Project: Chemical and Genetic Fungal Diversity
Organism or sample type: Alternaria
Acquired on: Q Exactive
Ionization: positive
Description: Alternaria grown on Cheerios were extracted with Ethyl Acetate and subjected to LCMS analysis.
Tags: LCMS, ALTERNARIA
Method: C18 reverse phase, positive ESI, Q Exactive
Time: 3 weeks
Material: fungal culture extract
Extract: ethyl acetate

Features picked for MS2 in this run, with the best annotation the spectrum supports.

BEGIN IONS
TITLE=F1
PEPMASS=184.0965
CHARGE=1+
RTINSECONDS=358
81.0697 6 C6H9+
97.0646 4 C6H9O+
121.0645 4 C8H9O+
121.1010 5
125.0595 29 C7H9O2+
139.0751 39 C8H11O2+
141.0543 11 C7H9O3+
142.0495 4 C6H8NO3+
142.0862 4 C7H12NO2+
157.0856 6 C8H13O3+
166.0858 10 C9H12NO2+
167.0699 22 C9H11O3+
167.1061 3
184.0964 100 precursor
END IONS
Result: Ion C9H14NO3+, likely [M+H]+ of C9H13NO3; structure open. Confidence 0.91.
Candidates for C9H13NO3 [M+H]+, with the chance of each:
  3-Aipta, CC(=O)C1=C(O)C(C(C)C)NC1=O: 15%
  not listed: 85%

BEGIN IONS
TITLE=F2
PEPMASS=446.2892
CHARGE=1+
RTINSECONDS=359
105.0697 12 C8H9+
119.0853 12 C9H11+
145.1008 12 C11H13+
161.1322 36 C12H17+
168.1016 39 C9H14NO2+
170.1171 12 C9H16NO2+
214.1070 47 C10H16NO4+
215.1790 11 C16H23+
261.1847 13 C17H25O2+
409.2727 38
410.2725 26
411.2877 13
428.2798 29 C26H38NO4+
446.2901 100 precursor
END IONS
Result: Ion C26H40NO5+, likely [M+H]+ of C26H39NO5; structure open. Confidence 0.91.

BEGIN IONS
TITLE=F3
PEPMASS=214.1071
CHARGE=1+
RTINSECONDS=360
57.0701 10 C4H9+
85.0647 7 C5H9O+
86.0963 5 C5H12N+
140.0339 3
172.0965 100 C8H14NO3+
173.0998 5
196.0965 6 C10H14NO3+
214.1071 28 precursor
END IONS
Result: The ion is C10H16NO4+. May be an in-source fragment. Confidence 1.00.

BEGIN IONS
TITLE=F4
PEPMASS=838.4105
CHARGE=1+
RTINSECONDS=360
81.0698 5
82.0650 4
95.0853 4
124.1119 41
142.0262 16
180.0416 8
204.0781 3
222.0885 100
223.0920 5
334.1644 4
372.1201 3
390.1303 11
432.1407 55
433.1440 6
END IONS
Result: Unknown.

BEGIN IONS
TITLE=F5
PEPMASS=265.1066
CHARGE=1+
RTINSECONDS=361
67.0543 17 C5H7+
81.0698 28 C6H9+
83.0491 26 C5H7O+
95.0854 30 C7H11+
96.0887 13
109.1011 22 C8H13+
139.0388 98 C7H7O3+
168.0779 51 C9H12O3+•
191.1065 12 C12H15O2+
203.1064 100 C13H15O2+
223.0958 13 C12H15O4+
246.2294 17
247.0960 38 C14H15O4+
265.1066 95 precursor
END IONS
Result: The ion is C14H17O5+. Confidence 0.98.
